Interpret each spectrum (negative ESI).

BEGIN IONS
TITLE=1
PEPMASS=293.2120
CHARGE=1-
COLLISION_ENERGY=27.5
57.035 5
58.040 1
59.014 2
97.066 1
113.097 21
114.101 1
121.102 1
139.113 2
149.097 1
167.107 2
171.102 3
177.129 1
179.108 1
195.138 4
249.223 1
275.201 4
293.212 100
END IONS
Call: C18H30O3, [M-H]-: FA 18:3;O or an isomer (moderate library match). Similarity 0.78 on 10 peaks.
Fragment ions: 57.035 C3H5O-; 59.014 C2H3O2-; 113.097 C7H13O- (C11H16O2 lost); 139.113 C9H15O- (C9H14O2 lost); 167.107 C10H15O2- (C8H14O lost); 177.129 C12H17O- (C6H12O2 lost); 179.108 C11H15O2- (C7H14O lost); 195.138 C12H19O2- (C6H10O lost); 249.223 C17H29O- (CO2 lost); 275.201 C18H27O2- (H2O lost); 293.212 precursor

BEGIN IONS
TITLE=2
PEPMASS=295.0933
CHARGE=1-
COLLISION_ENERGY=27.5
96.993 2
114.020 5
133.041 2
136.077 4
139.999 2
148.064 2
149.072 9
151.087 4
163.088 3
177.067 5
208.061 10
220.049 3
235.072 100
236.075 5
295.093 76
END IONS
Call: Ion formula probably C13H15N2O6-. Estimated probability 0.65.
Fragment ions: 114.020 C4H4NO3- (C9H11NO3 lost); 136.077 C8H10NO- (C5H5NO5 lost); 149.072 C8H9N2O- (C5H6O5 lost); 177.067 C9H9N2O2- (C4H6O4 lost); 208.061 C10H10NO4- (C3H5NO2 lost); 235.072 C11H11N2O4- (C2H4O2 lost); 295.093 precursor

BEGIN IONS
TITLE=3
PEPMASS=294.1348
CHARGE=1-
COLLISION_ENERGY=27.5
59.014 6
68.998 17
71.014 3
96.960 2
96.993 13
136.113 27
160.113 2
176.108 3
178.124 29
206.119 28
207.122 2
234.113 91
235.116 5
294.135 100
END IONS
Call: Ion formula C15H20NO5-; adduct and structure open. Estimated probability 0.95.
Fragment ions: 59.014 C2H3O2-; 68.998 C3HO2-; 96.993 C4HO3- (C11H19NO2 lost); 136.113 C9H14N- (C6H6O5 lost); 178.124 C11H16NO- (C4H4O4 lost); 206.119 C12H16NO2- (C3H4O3 lost); 234.113 C13H16NO3- (C2H4O2 lost); 294.135 precursor

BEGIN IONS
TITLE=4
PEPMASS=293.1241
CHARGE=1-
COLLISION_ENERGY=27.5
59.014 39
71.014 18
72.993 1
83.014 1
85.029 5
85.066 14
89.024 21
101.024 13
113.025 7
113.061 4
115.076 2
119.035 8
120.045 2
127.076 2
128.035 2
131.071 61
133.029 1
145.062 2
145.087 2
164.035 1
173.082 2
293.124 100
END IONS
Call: Ion formula C12H21O8-; adduct and structure open. Estimated probability 1.00.
Fragment ions: 59.014 C2H3O2-; 71.014 C3H3O2-; 85.029 C4H5O2-; 85.066 C5H9O-; 89.024 C3H5O3-; 101.024 C4H5O3- (C8H16O5 lost); 113.025 C5H5O3- (C7H16O5 lost); 113.061 C6H9O2- (C6H12O6 lost); 119.035 C4H7O4- (C8H14O4 lost); 131.071 C6H11O3- (C6H10O5 lost); 145.087 C7H13O3- (C5H8O5 lost); 293.124 precursor

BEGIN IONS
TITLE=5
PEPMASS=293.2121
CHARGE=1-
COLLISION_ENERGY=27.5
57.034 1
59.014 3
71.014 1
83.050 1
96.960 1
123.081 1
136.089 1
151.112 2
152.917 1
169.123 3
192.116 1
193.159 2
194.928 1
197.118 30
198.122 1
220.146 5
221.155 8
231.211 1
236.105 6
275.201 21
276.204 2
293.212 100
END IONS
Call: Ion formula C18H29O3-; adduct and structure open. Estimated probability 1.00.
Fragment ions: 59.014 C2H3O2-; 151.112 C10H15O- (C8H14O2 lost); 169.123 C10H17O2- (C8H12O lost); 193.159 C13H21O- (C5H8O2 lost); 197.118 C11H17O3- (C7H12 lost); 220.146 C14H20O2-•; 221.155 C14H21O2- (C4H8O lost); 275.201 C18H27O2- (H2O lost); 293.212 precursor

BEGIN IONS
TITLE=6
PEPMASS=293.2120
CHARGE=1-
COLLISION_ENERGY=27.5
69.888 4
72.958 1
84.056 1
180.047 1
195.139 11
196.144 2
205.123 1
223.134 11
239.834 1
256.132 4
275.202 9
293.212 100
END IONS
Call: Ion formula C18H29O3-; adduct and structure open. Class: Fatty Acyls. Estimated probability 1.00.
Fragment ions: 195.139 C12H19O2- (C6H10O lost); 205.123 C13H17O2- (C5H12O lost); 223.134 C13H19O3- (C5H10 lost); 275.202 C18H27O2- (H2O lost); 293.212 precursor

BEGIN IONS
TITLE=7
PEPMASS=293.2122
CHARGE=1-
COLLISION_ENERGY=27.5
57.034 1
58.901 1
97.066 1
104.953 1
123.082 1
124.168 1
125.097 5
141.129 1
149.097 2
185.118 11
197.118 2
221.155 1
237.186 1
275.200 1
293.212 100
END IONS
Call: Tentative: FA 18:3;O (C18H30O3, [M-H]-). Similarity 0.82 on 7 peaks.
Fragment ions: 125.097 C8H13O- (C10H16O2 lost); 141.129 C9H17O- (C9H12O2 lost); 149.097 C10H13O- (C8H16O2 lost); 185.118 C10H17O3- (C8H12 lost); 197.118 C11H17O3- (C7H12 lost); 221.155 C14H21O2- (C4H8O lost); 293.212 precursor

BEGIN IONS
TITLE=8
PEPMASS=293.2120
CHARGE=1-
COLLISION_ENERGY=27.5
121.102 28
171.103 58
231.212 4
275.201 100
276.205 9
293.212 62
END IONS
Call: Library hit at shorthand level: FA 18:3;O | C18H30O3 | [M-H]-. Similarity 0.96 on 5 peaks.
Fragment ions: 121.102 C9H13- (C9H16O3 lost); 171.103 C9H15O3- (C9H14 lost); 231.212 C17H27- (CH2O3 lost); 275.201 C18H27O2- (H2O lost); 293.212 precursor

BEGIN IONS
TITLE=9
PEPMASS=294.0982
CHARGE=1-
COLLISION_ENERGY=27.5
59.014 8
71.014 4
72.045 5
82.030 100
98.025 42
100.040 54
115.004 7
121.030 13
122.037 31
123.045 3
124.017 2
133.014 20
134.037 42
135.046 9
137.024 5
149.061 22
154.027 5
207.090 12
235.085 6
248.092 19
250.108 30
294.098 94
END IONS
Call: Ion formula C14H16NO6-; adduct and structure open. Estimated probability 1.00.
Fragment ions: 59.014 C2H3O2-; 71.014 C3H3O2-; 72.045 C3H6NO-; 82.030 C4H4NO-; 98.025 C4H4NO2- (C10H12O4 lost); 100.040 C4H6NO2- (C10H10O4 lost); 115.004 C4H3O4- (C10H13NO2 lost); 121.030 C7H5O2- (C7H11NO4 lost); 122.037 C7H6O2-•; 133.014 C4H5O5- (C10H11NO lost); 134.037 C8H6O2-•; 135.046 C8H7O2- (C6H9NO4 lost); 137.024 C7H5O3- (C7H11NO3 lost); 149.061 C9H9O2- (C5H7NO4 lost); 207.090 C11H13NO3-•; 248.092 C13H14NO4- (CH2O2 lost); 250.108 C13H16NO4- (CO2 lost); 294.098 precursor

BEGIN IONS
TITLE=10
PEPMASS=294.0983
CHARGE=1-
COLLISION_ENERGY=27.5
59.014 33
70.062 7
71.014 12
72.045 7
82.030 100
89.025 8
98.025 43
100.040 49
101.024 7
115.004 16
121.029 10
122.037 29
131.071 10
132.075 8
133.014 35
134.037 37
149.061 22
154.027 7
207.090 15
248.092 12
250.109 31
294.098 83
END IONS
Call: Ion formula C14H16NO6-; adduct and structure open. Estimated probability 1.00.
Fragment ions: 59.014 C2H3O2-; 71.014 C3H3O2-; 72.045 C3H6NO-; 82.030 C4H4NO-; 89.025 C3H5O3-; 98.025 C4H4NO2- (C10H12O4 lost); 100.040 C4H6NO2- (C10H10O4 lost); 101.024 C4H5O3- (C10H11NO3 lost); 115.004 C4H3O4- (C10H13NO2 lost); 121.029 C7H5O2- (C7H11NO4 lost); 122.037 C7H6O2-•; 131.071 C6H11O3- (C8H5NO3 lost); 133.014 C4H5O5- (C10H11NO lost); 134.037 C8H6O2-•; 149.061 C9H9O2- (C5H7NO4 lost); 207.090 C11H13NO3-•; 248.092 C13H14NO4- (CH2O2 lost); 250.109 C13H16NO4- (CO2 lost); 294.098 precursor

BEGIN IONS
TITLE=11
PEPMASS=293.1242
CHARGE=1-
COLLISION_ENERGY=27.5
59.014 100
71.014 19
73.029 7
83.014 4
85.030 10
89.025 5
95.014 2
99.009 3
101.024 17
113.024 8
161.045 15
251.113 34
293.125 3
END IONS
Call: Likely formula C12H22O8 ([M-H]-, ion C12H21O8-). Estimated probability 0.94.
Fragment ions: 59.014 C2H3O2-; 71.014 C3H3O2-; 73.029 C3H5O2-; 83.014 C4H3O2-; 85.030 C4H5O2-; 89.025 C3H5O3-; 101.024 C4H5O3- (C8H16O5 lost); 113.024 C5H5O3- (C7H16O5 lost); 161.045 C6H9O5- (C6H12O3 lost); 251.113 C10H19O7- (C2H2O lost); 293.125 precursor

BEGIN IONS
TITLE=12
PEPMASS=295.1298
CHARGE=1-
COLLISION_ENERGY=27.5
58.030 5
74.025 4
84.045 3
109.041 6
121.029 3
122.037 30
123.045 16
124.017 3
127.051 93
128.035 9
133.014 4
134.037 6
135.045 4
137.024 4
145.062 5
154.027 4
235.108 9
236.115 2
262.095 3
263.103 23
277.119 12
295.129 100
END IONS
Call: Ion formula C14H19N2O5-; adduct and structure open. Estimated probability 1.00.
Fragment ions: 58.030 C2H4NO-; 74.025 C2H4NO2-; 109.041 C5H5N2O- (C9H14O4 lost); 122.037 C7H6O2-•; 123.045 C7H7O2- (C7H12N2O3 lost); 127.051 C5H7N2O2- (C9H12O3 lost); 128.035 C5H6NO3- (C9H13NO2 lost); 133.014 C4H5O5- (C10H14N2 lost); 137.024 C7H5O3- (C7H14N2O2 lost); 145.062 C5H9N2O3- (C9H10O2 lost); 235.108 C12H15N2O3- (C2H4O2 lost); 263.103 C13H15N2O4- (CH4O lost); 277.119 C14H17N2O4- (H2O lost); 295.129 precursor

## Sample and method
Species named by the depositors: Erythrina variegata
Instrument: Q Exactive
Project: Reference metabolome of Erythrina variegata, several tissues, redundant spectra removed
